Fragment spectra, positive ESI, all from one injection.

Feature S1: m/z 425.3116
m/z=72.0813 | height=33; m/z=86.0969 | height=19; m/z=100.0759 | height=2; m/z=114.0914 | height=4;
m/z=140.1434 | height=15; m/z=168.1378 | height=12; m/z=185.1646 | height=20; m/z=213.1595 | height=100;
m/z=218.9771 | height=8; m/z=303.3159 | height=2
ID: Composition C22H41N4O4+; not identified further. Class: Carboxylic acids and derivatives. tR 133 s.
Peak formulas, by exact mass: m/z 213.1595 C11H21N2O2+; m/z 185.1646 C10H21N2O+; m/z 168.1378 C10H18NO+; m/z 140.1434 C9H18N+; m/z 86.0969 C5H12N+; m/z 72.0813 C4H10N+

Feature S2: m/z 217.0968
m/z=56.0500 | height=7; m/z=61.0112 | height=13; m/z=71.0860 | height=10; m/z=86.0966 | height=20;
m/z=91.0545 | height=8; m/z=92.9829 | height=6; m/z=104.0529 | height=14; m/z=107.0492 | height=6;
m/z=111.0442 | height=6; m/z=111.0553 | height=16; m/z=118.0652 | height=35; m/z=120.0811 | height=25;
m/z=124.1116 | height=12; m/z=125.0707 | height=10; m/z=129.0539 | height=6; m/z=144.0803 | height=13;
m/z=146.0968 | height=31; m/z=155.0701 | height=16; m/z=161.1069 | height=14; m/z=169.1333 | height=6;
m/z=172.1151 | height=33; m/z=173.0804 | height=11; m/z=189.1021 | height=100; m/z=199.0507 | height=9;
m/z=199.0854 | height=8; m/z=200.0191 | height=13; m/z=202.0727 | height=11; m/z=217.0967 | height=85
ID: Composition C12H13N2O2+; not identified further. tR 135 s.
Candidates for C12H12N2O2 [M+H]+, with the chance of each: 3-benzylidene-6-methylpiperazine-2,5-dione, CC1NC(=O)C(=Cc2ccccc2)NC1=O, p=0.15; other, p=0.85
Peak formulas, by exact mass: m/z 217.0967 C12H13N2O2+ (precursor); m/z 189.1021 C11H13N2O+ loss of CO; m/z 161.1069 C10H13N2+ loss of C2O2; m/z 146.0968 C10H12N+ loss of C2HNO2; m/z 144.0803 C10H10N+ loss of C2H3NO2; m/z 125.0707 C6H9N2O+ loss of C6H4O; m/z 120.0811 C8H10N+ loss of C4H3NO2; m/z 118.0652 C8H8N+ loss of C4H5NO2; m/z 111.0553 C5H7N2O+; m/z 111.0442 C6H7O2+; m/z 107.0492 C7H7O+; m/z 91.0545 C7H7+; m/z 56.0500 C3H6N+

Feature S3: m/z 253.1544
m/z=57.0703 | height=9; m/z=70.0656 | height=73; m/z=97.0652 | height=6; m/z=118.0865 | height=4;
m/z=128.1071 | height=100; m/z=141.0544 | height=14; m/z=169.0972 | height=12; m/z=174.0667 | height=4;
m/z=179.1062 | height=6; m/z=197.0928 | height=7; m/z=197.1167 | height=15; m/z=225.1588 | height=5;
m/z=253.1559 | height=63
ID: Ion C13H21N2O3+, likely [M+H]+ of C13H20N2O3; structure open. tR 136 s.
Peak formulas, by exact mass: m/z 253.1559 C13H21N2O3+ (precursor); m/z 197.1167 C11H17O3+ loss of C2H4N2; m/z 197.0928 C9H13N2O3+ loss of C4H8; m/z 179.1062 C11H15O2+ loss of C2H6N2O; m/z 169.0972 C8H13N2O2+ loss of C5H8O; m/z 141.0544 C7H9O3+; m/z 128.1071 C7H14NO+; m/z 118.0865 C5H12NO2+; m/z 97.0652 C6H9O+; m/z 70.0656 C4H8N+; m/z 57.0703 C4H9+

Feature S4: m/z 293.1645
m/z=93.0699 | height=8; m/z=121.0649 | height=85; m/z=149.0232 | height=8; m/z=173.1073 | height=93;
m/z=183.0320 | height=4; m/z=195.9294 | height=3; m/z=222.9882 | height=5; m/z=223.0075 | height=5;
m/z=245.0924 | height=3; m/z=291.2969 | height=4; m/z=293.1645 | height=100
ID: Composition C19H21N2O+; not identified further. tR 136 s.
Peak formulas, by exact mass: m/z 293.1645 C19H21N2O+ (precursor); m/z 173.1073 C11H13N2+; m/z 121.0649 C8H9O+; m/z 93.0699 C7H9+

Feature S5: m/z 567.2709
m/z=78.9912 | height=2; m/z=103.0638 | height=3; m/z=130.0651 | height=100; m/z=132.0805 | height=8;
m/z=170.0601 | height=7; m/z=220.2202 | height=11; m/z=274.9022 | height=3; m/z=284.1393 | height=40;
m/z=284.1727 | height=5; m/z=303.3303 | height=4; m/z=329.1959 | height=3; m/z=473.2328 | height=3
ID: Composition C32H35N6O4+; not identified further. Class: Carboxylic acids and derivatives. tR 137 s.
Candidates for C16H17N3O2 [2M+H]+, with the chance of each: cyclo(L-Trp-L-Pro), O=C1NC(Cc2c[nH]c3ccccc23)C(=O)N2CCCC12, p=0.30; other, p=0.70
Peak formulas, by exact mass: m/z 284.1727 C12H22N5O3+; m/z 284.1393 C16H18N3O2+; m/z 170.0601 C11H8NO+; m/z 132.0805 C9H10N+; m/z 130.0651 C9H8N+

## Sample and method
Species: Pseudomonas donghuensis
Mass spectrometer: Q Exactive HF
Strain: SVBP6
Data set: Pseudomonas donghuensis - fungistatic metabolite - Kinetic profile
